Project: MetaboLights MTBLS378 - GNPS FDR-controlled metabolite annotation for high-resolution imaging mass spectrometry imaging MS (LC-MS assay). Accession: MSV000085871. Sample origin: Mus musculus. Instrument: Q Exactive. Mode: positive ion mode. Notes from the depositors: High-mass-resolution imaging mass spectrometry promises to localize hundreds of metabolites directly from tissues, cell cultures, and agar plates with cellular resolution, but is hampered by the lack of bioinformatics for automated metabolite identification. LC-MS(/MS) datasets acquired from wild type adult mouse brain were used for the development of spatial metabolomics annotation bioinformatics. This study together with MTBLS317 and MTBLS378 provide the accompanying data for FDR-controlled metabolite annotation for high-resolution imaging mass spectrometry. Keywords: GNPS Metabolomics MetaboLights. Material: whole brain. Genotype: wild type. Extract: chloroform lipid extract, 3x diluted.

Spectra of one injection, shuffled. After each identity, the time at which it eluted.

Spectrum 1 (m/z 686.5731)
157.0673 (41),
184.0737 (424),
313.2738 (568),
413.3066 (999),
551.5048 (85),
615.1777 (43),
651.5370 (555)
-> Fragments are those of a diacylglycerol. Mass fits DG 16:0_24:6, C43H72O5, as [M+NH4]+. Observed at 12.68 min.
Peak assignments: 313.2738 C19H37O3+ | 413.3066 C27H41O3+ | 551.5048 C35H67O4+ | 651.5370 C43H71O4+

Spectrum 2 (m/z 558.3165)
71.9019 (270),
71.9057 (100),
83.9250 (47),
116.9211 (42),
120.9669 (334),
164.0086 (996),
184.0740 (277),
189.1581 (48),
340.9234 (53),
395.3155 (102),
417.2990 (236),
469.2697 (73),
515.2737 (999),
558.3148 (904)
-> Ion formula C26H50NNaO8P+; adduct and structure open. Estimated probability 1.00. Observed at 12.82 min.
Peak assignments: 164.0086 C2H8NNaO4P+ | 395.3155 C24H43O4+ | 417.2990 C24H42NaO4+ | 515.2737 C24H45NaO8P+ | 558.3148 C26H50NNaO8P+ (precursor)

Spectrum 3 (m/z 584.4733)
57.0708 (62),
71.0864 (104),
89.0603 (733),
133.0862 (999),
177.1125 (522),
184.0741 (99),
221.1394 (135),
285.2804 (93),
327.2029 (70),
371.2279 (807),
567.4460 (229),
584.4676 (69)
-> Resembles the [M+NH4]+ spectrum of Polidocanol (CCCCCCCCCCCCOCCOCCOCCOCCOCCOCCOCCOCCOCCO, m/z 600.4681); the precursor differs by -O. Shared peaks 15, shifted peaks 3. That gives C30H62O9 ([M+NH4]+). Treat the relationship as a lead only. Observed at 11.97 min.
Peak assignments: 57.0708 C4H9+ | 71.0864 C5H11+ | 89.0603 C4H9O2+ | 133.0862 C6H13O3+ | 177.1125 C8H17O4+ | 221.1394 C10H21O5+ | 327.2029 C14H31O8+ | 371.2279 C16H35O9+ | 567.4460 C30H63O9+ | 584.4676 C30H66NO9+ (precursor)

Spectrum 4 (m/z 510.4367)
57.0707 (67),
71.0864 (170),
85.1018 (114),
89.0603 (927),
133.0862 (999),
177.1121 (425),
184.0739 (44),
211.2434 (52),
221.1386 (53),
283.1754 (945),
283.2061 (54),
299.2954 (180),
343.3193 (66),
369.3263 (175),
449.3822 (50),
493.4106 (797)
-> Ion C27H60NO7+, likely [M+NH4]+ of C27H56O7; structure open. Likely class: Organooxygen compounds. Estimated probability 0.95. Observed at 12.86 min.
Possible structures for C27H56O7 [M+NH4]+ (probability): CCCCCCCCCCCCCCCOCCOCCOCCOCCOCCOCCO (50%) | something else (50%)
Peak assignments: 57.0707 C4H9+ | 71.0864 C5H11+ | 85.1018 C6H13+ | 283.1754 C12H27O7+ | 449.3822 C25H53O6+ | 493.4106 C27H57O7+

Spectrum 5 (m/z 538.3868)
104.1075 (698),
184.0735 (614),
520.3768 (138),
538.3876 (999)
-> lysophosphatidylcholine; LPC 19:0; C27H56NO7P; [M+H]+. Observed at 13.16 min.
Peak assignments: 104.1075 C5H14NO+ | 520.3768 C27H55NO6P+ | 538.3876 C27H57NO7P+ (precursor)

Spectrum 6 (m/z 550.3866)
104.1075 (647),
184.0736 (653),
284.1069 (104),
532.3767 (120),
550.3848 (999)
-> lysophosphatidylcholine; LPC 20:1; C28H56NO7P; [M+H]+. Observed at 12.55 min.
Peak assignments: 104.1075 C5H14NO+ | 532.3767 C28H55NO6P+ | 550.3848 C28H57NO7P+ (precursor)

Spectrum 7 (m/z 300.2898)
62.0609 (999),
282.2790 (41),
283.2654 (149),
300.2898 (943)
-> NAE 16:0, C18H37NO2, [M+H]+; N-acylethanolamine by its class-specific fragments. Observed at 12.30 min.
Peak assignments: 62.0609 C2H8NO+ | 282.2790 C18H36NO+ | 300.2898 C18H38NO2+ (precursor)

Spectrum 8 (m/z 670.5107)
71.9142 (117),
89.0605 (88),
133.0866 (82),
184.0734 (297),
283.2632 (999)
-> Ion C34H72NO11+, likely [M+NH4]+ of C34H68O11; structure open. Estimated probability 0.96. Observed at 12.39 min.
Possible structures for C34H68O11 [M+NH4]+ (probability): CCCCCCCCCCCCCCCC(=O)OCCOCCOCCOCCOCCOCCOCCOCCOCCO (51%) | something else (49%)
Peak assignments: 89.0605 C4H9O2+ | 133.0866 C6H13O3+ | 283.2632 C18H35O2+

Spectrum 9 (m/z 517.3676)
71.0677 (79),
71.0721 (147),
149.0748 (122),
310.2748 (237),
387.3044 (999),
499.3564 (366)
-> Ion C27H53N2O5S+, likely [M+H]+ of C27H52N2O5S; structure open. Likely class: Fatty Acyls. Estimated probability 0.93. Observed at 13.37 min.
Possible structures for C27H52N2O5S [M+H]+ (probability): CCCCCCCCCCCCCCCC(=O)SCCNC(=O)CCNC(=O)C(O)C(C)(C)CO (in silico) (17%) | something else (83%)
Peak assignments: 149.0748 C5H13N2OS+ | 310.2748 C19H36NO2+ | 387.3044 C21H43N2O2S+ | 499.3564 C27H51N2O4S+

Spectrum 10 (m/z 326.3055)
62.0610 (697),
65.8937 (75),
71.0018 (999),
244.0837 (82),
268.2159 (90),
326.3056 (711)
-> [M+H]+ of NAE 18:1, C20H39NO2 (rule-based lipid annotation). Observed at 12.37 min.
Peak assignments: 62.0610 C2H8NO+ | 326.3056 C20H40NO2+ (precursor)

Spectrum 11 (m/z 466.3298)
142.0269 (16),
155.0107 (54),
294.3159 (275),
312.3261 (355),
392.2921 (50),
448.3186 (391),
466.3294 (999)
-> Ion C23H49NO6P+, likely [M+H]+ of C23H48NO6P; structure open. Estimated probability 0.97. Observed at 13.33 min.
Peak assignments: 142.0269 C2H9NO4P+ | 155.0107 C3H8O5P+ | 294.3159 C20H40N+ | 312.3261 C20H42NO+ | 392.2921 C20H43NO4P+ | 448.3186 C23H47NO5P+ | 466.3294 C23H49NO6P+ (precursor)

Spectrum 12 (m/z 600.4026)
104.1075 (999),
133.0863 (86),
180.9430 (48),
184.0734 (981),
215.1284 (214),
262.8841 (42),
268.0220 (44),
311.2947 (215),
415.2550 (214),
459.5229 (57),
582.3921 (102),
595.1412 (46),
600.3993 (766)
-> Fragments are those of a lysophosphatidylcholine. Mass fits LPC 24:4, C32H58NO7P, as [M+H]+. Observed at 12.43 min.
Peak assignments: 104.1075 C5H14NO+ | 215.1284 C11H19O4+ | 311.2947 C20H39O2+ | 582.3921 C32H57NO6P+ | 600.3993 C32H59NO7P+ (precursor)

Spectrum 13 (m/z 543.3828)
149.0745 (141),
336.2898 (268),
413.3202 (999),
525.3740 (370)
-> Ion C29H55N2O5S+, likely [M+H]+ of C29H54N2O5S; structure open. Likely class: Fatty Acyls. Estimated probability 0.94. Observed at 13.51 min.
Possible structures for C29H54N2O5S [M+H]+ (probability): CCCCCCCCC=CCCCCCCCC(=O)SCCNC(=O)CCNC(=O)C(O)C(C)(C)CO (in silico) (17%) | something else (83%)
Peak assignments: 149.0745 C5H13N2OS+ | 336.2898 C21H38NO2+ | 413.3202 C23H45N2O2S+ | 525.3740 C29H53N2O4S+

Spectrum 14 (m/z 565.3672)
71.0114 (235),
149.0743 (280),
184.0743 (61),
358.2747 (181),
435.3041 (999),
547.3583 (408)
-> Ion C31H53N2O5S+, likely [M+H]+ of C31H52N2O5S; structure open. Estimated probability 0.93. Observed at 12.34 min.
Peak assignments: 149.0743 C5H13N2OS+ | 358.2747 C23H36NO2+ | 435.3041 C25H43N2O2S+ | 547.3583 C31H51N2O4S+

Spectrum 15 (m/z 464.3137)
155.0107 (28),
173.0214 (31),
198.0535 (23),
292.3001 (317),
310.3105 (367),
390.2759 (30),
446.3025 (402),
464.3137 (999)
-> [M+H]+ of LPE O-18:2, C23H46NO6P. Estimated probability 0.95. Observed at 12.08 min.
Peak assignments: 155.0107 C3H8O5P+ | 173.0214 C3H10O6P+ | 198.0535 C5H13NO5P+ | 292.3001 C20H38N+ | 310.3105 C20H40NO+ | 390.2759 C20H41NO4P+ | 446.3025 C23H45NO5P+ | 464.3137 C23H47NO6P+ (precursor)

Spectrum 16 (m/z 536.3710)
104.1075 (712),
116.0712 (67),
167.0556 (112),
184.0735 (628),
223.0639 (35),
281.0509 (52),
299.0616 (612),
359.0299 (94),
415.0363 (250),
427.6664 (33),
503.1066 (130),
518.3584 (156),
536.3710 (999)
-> Level 3: LPC 19:1 | C27H54NO7P | [M+H]+. Observed at 12.02 min.
Peak assignments: 104.1075 C5H14NO+ | 116.0712 C5H10NO2+ | 536.3710 C27H55NO7P+ (precursor)

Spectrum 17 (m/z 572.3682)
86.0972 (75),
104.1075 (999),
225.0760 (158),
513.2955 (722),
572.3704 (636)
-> Ion C28H56NNaO7P+, likely [M+Na]+ of C28H56NO7P; structure open. Likely class: Glycerophospholipids. Estimated probability 0.95. Observed at 12.64 min.
Peak assignments: 86.0972 C5H12N+ | 104.1075 C5H14NO+ | 513.2955 C25H47NaO7P+ | 572.3704 C28H56NNaO7P+ (precursor)
